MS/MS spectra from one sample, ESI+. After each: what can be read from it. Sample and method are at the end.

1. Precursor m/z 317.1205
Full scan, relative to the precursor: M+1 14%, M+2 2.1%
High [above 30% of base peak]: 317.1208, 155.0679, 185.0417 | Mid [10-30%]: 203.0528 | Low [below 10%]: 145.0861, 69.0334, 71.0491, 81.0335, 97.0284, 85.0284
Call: Ion C12H22NaO8+, likely [M+Na]+ of C12H22O8; structure open. Eluted at 4.3 min. Energy setting: 60.
Peak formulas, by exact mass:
m/z 69.0334 C4H5O+
m/z 71.0491 C4H7O+
m/z 81.0335 C5H5O+
m/z 85.0284 C4H5O2+
m/z 97.0284 C5H5O2+
m/z 145.0861 C7H13O3+ (C5H9NaO5 lost)
m/z 155.0679 C6H12NaO3+ (C6H10O5 lost)
m/z 185.0417 C6H10NaO5+ (C6H12O3 lost)
m/z 203.0528 C6H12NaO6+ (C6H10O2 lost)
m/z 317.1208 C12H22NaO8+ (precursor)

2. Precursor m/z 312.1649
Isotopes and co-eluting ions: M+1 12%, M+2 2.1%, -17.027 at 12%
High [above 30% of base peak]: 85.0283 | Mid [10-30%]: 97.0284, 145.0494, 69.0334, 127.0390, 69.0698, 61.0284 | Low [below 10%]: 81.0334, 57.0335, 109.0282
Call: Ion C12H26NO8+, likely [M+NH4]+ of C12H22O8; structure open. Eluted at 4.3 min. Energy setting: 60.
Peak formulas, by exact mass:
m/z 57.0335 C3H5O+
m/z 61.0284 C2H5O2+
m/z 69.0334 C4H5O+
m/z 69.0698 C5H9+
m/z 81.0334 C5H5O+
m/z 85.0283 C4H5O2+
m/z 97.0284 C5H5O2+
m/z 109.0282 C6H5O2+
m/z 127.0390 C6H7O3+ (C6H19NO5 lost)
m/z 145.0494 C6H9O4+ (C6H17NO4 lost)

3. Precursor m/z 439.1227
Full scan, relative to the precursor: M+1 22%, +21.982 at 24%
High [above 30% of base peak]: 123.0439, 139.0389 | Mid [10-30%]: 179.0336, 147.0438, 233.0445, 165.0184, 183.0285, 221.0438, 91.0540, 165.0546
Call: Ion C20H23O11+, likely [M+H]+ of C20H22O11; structure open. Eluted at 4.4 min. Energy setting: 60.
Peak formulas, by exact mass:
m/z 91.0540 C7H7+
m/z 123.0439 C7H7O2+
m/z 139.0389 C7H7O3+
m/z 147.0438 C9H7O2+
m/z 165.0184 C8H5O4+
m/z 165.0546 C9H9O3+
m/z 179.0336 C9H7O4+
m/z 183.0285 C8H7O5+
m/z 221.0438 C11H9O5+
m/z 233.0445 C12H9O5+

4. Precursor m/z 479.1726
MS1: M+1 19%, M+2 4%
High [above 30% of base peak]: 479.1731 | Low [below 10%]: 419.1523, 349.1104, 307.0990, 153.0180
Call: Ion C18H32NaO13+, likely [M+Na]+ of C18H32O13; structure open. Likely class: Organooxygen compounds. Eluted at 4.4 min. Energy setting: 60.
Peak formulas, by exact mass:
m/z 153.0180 C7H5O4+
m/z 307.0990 C10H20NaO9+ (C8H12O4 lost)
m/z 349.1104 C12H22NaO10+ (C6H10O3 lost)
m/z 419.1523 C16H28NaO11+ (C2H4O2 lost)
m/z 479.1731 C18H32NaO13+ (precursor)

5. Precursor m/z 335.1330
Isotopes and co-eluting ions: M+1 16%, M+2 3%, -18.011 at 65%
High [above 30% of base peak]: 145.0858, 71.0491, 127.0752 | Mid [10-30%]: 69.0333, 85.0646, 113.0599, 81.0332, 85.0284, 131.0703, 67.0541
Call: The ion is C14H23O9+. Eluted at 4.4 min. Energy setting: 60.
Peak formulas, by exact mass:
m/z 67.0541 C5H7+
m/z 69.0333 C4H5O+
m/z 71.0491 C4H7O+
m/z 81.0332 C5H5O+
m/z 85.0284 C4H5O2+
m/z 85.0646 C5H9O+
m/z 113.0599 C6H9O2+
m/z 127.0752 C7H11O2+
m/z 131.0703 C6H11O3+
m/z 145.0858 C7H13O3+ (C7H10O6 lost)

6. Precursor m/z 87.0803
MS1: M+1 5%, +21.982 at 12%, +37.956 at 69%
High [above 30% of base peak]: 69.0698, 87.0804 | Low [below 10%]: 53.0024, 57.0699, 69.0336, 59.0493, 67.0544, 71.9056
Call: Ion C5H11O+, likely [M+H]+ of C5H10O; structure open. Eluted at 4.4 min. Energy setting: 60.
Peak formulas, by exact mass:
m/z 57.0699 C4H9+ (CH2O lost)
m/z 69.0698 C5H9+ (H2O lost)
m/z 87.0804 C5H11O+ (precursor)
Ranked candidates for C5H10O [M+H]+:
Cyclopentanol, OC1CCCC1, p=25%
2-Methyltetrahydrofuran, CC1CCCO1, p=5%
Isoprenol, C=C(C)CCO, p=4%
Tetrahydropyran, C1CCOCC1, p=3%
something else, p=63%

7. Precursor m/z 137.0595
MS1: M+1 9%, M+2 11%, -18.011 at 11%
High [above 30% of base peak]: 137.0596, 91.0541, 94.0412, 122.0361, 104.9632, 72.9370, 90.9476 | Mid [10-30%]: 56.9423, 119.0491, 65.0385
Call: The ion is C8H9O2+. Eluted at 4.4 min. Energy setting: 60.
Peak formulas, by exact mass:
m/z 65.0385 C5H5+ (C3H4O2 lost)
m/z 91.0541 C7H7+ (CH2O2 lost)
m/z 94.0412 C6H6O+•
m/z 119.0491 C8H7O+ (H2O lost)
m/z 122.0361 C7H6O2+•
m/z 137.0596 C8H9O2+ (precursor)
Ranked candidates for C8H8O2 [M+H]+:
Benzyl formate, O=COCc1ccccc1, p=9%
4-(2-Furanyl)-3-buten-2-one, CC(=O)C=Cc1ccco1, p=8%
3-(5-Methyl-2-furyl)prop-2-enal, Cc1ccc(C=CC=O)o1, p=5%
something else, p=78%

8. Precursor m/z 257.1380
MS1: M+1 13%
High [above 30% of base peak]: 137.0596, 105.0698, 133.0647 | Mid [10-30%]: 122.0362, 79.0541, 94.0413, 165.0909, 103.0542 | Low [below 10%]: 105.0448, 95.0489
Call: Ion C13H21O5+, likely [M+H]+ of C13H20O5; structure open. Eluted at 4.4 min. Energy setting: 60.
Peak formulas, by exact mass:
m/z 79.0541 C6H7+ (C7H14O5 lost)
m/z 94.0413 C6H6O+•
m/z 95.0489 C6H7O+ (C7H14O4 lost)
m/z 103.0542 C8H7+ (C5H14O5 lost)
m/z 105.0698 C8H9+ (C5H12O5 lost)
m/z 122.0362 C7H6O2+•
m/z 133.0647 C9H9O+ (C4H12O4 lost)
m/z 137.0596 C8H9O2+ (C5H12O3 lost)
m/z 165.0909 C10H13O2+ (C3H8O3 lost)
Ranked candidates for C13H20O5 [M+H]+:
2-[4-(3-Hydroxypropyl)-2-methoxyphenoxy]-1,3-propanediol, COc1cc(CCCO)ccc1OC(CO)CO, p=50%
something else, p=50%

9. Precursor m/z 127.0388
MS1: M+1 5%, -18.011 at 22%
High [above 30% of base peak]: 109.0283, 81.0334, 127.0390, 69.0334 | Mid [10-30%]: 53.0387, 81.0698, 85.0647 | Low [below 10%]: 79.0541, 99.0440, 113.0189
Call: The ion is C6H7O3+. Likely class: Organooxygen compounds. Eluted at 4.5 min. Energy setting: 60.
Peak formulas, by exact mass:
m/z 53.0387 C4H5+ (C2H2O3 lost)
m/z 69.0334 C4H5O+ (C2H2O2 lost)
m/z 81.0334 C5H5O+ (CH2O2 lost)
m/z 99.0440 C5H7O2+ (CO lost)
m/z 109.0283 C6H5O2+ (H2O lost)
m/z 127.0390 C6H7O3+ (precursor)

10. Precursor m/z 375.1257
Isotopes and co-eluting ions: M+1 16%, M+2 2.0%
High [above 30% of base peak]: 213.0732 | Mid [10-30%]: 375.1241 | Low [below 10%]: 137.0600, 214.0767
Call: Ion C14H24NaO10+, likely [M+Na]+ of C14H24O10; structure open. Eluted at 4.5 min. Energy setting: 60.
Peak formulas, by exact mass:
m/z 213.0732 C8H14NaO5+ (C6H10O5 lost)
m/z 375.1241 C14H24NaO10+ (precursor)

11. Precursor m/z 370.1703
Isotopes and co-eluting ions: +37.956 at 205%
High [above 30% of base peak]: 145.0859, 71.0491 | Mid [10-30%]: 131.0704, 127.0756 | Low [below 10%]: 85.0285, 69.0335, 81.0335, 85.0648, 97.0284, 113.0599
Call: Ion C14H28NO10+, likely [M+NH4]+ of C14H24O10; structure open. Likely class: Fatty Acyls. Eluted at 4.5 min. Energy setting: 60.
Peak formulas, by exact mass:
m/z 69.0335 C4H5O+
m/z 71.0491 C4H7O+
m/z 81.0335 C5H5O+
m/z 85.0285 C4H5O2+
m/z 85.0648 C5H9O+
m/z 97.0284 C5H5O2+
m/z 113.0599 C6H9O2+
m/z 127.0756 C7H11O2+
m/z 131.0704 C6H11O3+
m/z 145.0859 C7H13O3+

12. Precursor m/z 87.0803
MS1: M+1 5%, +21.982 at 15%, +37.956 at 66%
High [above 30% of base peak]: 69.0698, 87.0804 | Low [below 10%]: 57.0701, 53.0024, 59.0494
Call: Ion C5H11O+, likely [M+H]+ of C5H10O; structure open. Eluted at 4.5 min. Energy setting: 60.
Peak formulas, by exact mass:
m/z 57.0701 C4H9+ (CH2O lost)
m/z 59.0494 C3H7O+ (C2H4 lost)
m/z 69.0698 C5H9+ (H2O lost)
m/z 87.0804 C5H11O+ (precursor)
Ranked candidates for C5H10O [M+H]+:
Cyclopentanol, OC1CCCC1, p=25%
2-Methyltetrahydrofuran, CC1CCCO1, p=5%
Isoprenol, C=C(C)CCO, p=4%
Tetrahydropyran, C1CCOCC1, p=3%
something else, p=63%

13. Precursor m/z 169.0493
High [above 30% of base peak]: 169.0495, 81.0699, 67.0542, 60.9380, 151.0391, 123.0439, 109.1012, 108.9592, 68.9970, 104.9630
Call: The ion is C8H9O4+. Eluted at 4.6 min. Energy setting: 60.
Peak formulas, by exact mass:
m/z 67.0542 C5H7+ (C3H2O4 lost)
m/z 68.9970 C3HO2+ (C5H8O2 lost)
m/z 81.0699 C6H9+ (C2O4 lost)
m/z 123.0439 C7H7O2+ (CH2O2 lost)
m/z 151.0391 C8H7O3+ (H2O lost)
m/z 169.0495 C8H9O4+ (precursor)

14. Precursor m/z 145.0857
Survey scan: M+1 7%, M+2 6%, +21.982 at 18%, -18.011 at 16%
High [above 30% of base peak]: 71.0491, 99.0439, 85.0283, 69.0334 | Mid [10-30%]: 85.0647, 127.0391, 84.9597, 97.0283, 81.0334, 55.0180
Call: The ion is C7H13O3+. Eluted at 4.6 min. Energy setting: 60.
Peak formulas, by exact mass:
m/z 55.0180 C3H3O+ (C4H10O2 lost)
m/z 69.0334 C4H5O+ (C3H8O2 lost)
m/z 71.0491 C4H7O+ (C3H6O2 lost)
m/z 81.0334 C5H5O+ (C2H8O2 lost)
m/z 85.0283 C4H5O2+ (C3H8O lost)
m/z 85.0647 C5H9O+ (C2H4O2 lost)
m/z 97.0283 C5H5O2+ (C2H8O lost)
m/z 99.0439 C5H7O2+ (C2H6O lost)

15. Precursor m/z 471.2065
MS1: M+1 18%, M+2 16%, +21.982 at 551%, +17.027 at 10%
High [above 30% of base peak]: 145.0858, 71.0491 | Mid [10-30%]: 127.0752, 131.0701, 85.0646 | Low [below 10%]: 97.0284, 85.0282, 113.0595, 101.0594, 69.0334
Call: Ion C19H35O13+, likely [M+H]+ of C19H34O13; structure open. Eluted at 4.6 min. Energy setting: 60.
Peak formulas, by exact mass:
m/z 69.0334 C4H5O+
m/z 71.0491 C4H7O+
m/z 85.0282 C4H5O2+
m/z 85.0646 C5H9O+
m/z 97.0284 C5H5O2+
m/z 101.0594 C5H9O2+
m/z 113.0595 C6H9O2+
m/z 127.0752 C7H11O2+
m/z 131.0701 C6H11O3+
m/z 145.0858 C7H13O3+

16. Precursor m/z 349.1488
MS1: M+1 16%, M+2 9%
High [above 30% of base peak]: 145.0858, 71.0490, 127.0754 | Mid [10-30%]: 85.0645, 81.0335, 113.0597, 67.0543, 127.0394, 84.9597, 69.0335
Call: The ion is C15H25O9+. Eluted at 4.6 min. Energy setting: 60.
Peak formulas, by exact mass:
m/z 67.0543 C5H7+
m/z 69.0335 C4H5O+
m/z 71.0490 C4H7O+
m/z 81.0335 C5H5O+
m/z 85.0645 C5H9O+
m/z 113.0597 C6H9O2+
m/z 127.0394 C6H7O3+
m/z 127.0754 C7H11O2+
m/z 145.0858 C7H13O3+

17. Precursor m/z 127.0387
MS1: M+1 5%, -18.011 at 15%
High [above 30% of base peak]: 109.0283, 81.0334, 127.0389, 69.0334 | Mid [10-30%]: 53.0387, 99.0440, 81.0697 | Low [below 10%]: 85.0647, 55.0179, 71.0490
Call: The ion is C6H7O3+. Eluted at 4.6 min. Energy setting: 60.
Peak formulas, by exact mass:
m/z 53.0387 C4H5+ (C2H2O3 lost)
m/z 55.0179 C3H3O+ (C3H4O2 lost)
m/z 69.0334 C4H5O+ (C2H2O2 lost)
m/z 71.0490 C4H7O+ (C2O2 lost)
m/z 81.0334 C5H5O+ (CH2O2 lost)
m/z 99.0440 C5H7O2+ (CO lost)
m/z 109.0283 C6H5O2+ (H2O lost)
m/z 127.0389 C6H7O3+ (precursor)

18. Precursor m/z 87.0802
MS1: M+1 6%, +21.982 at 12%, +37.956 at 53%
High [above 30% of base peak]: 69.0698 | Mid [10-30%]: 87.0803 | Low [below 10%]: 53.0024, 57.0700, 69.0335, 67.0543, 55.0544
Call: Ion C5H11O+, likely [M+H]+ of C5H10O; structure open. Eluted at 4.7 min. Energy setting: 60.
Peak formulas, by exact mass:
m/z 57.0700 C4H9+ (CH2O lost)
m/z 69.0698 C5H9+ (H2O lost)
m/z 87.0803 C5H11O+ (precursor)
Ranked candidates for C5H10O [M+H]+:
Cyclopentanol, OC1CCCC1, p=25%
2-Methyltetrahydrofuran, CC1CCCO1, p=5%
Isoprenol, C=C(C)CCO, p=4%
Tetrahydropyran, C1CCOCC1, p=3%
something else, p=63%

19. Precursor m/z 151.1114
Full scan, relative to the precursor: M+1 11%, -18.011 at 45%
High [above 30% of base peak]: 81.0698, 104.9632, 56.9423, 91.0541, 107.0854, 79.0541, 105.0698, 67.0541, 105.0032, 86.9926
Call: The ion is C10H15O+. Eluted at 4.7 min. Energy setting: 60.
Peak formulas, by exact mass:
m/z 67.0541 C5H7+ (C5H8O lost)
m/z 79.0541 C6H7+ (C4H8O lost)
m/z 81.0698 C6H9+ (C4H6O lost)
m/z 91.0541 C7H7+ (C3H8O lost)
m/z 105.0698 C8H9+ (C2H6O lost)
m/z 107.0854 C8H11+ (C2H4O lost)

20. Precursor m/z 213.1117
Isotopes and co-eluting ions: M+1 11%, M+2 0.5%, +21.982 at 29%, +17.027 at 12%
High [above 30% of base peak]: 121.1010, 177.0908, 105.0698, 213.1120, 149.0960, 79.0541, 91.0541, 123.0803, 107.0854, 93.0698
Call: Level 3: related to the [M+H]+ ion of 12-hydroxyjasmonic acid, O=C(O)CC1CCC(=O)C1CC=CCCO, with -CH2 (-14.0157 Da). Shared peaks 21, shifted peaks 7. So [M+H]+ of C11H16O4. The link is tentative. Eluted at 4.7 min. Energy setting: 60.
Peak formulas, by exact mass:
m/z 79.0541 C6H7+ (C5H10O4 lost)
m/z 91.0541 C7H7+ (C4H10O4 lost)
m/z 93.0698 C7H9+ (C4H8O4 lost)
m/z 105.0698 C8H9+ (C3H8O4 lost)
m/z 107.0854 C8H11+ (C3H6O4 lost)
m/z 121.1010 C9H13+ (C2H4O4 lost)
m/z 123.0803 C8H11O+ (C3H6O3 lost)
m/z 149.0960 C10H13O+ (CH2O2 + H2O lost)
m/z 177.0908 C11H13O2+ (2 H2O lost)
m/z 213.1120 C11H17O4+ (precursor)

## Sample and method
Organism or sample type: Quercus ilex
Acquired on: Thermo Q Exactive Orbitrap
Study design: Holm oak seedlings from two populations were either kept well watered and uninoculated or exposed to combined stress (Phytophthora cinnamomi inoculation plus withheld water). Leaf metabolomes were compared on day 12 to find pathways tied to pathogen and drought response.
Run details: treatment: control (watered, not inoculated); time: day 12; material: leaf; method: positive mode; chromatography: Reversed phase; ACQUITY UPLC BEH C18 (100 x 2.1mm,1.7um)
Data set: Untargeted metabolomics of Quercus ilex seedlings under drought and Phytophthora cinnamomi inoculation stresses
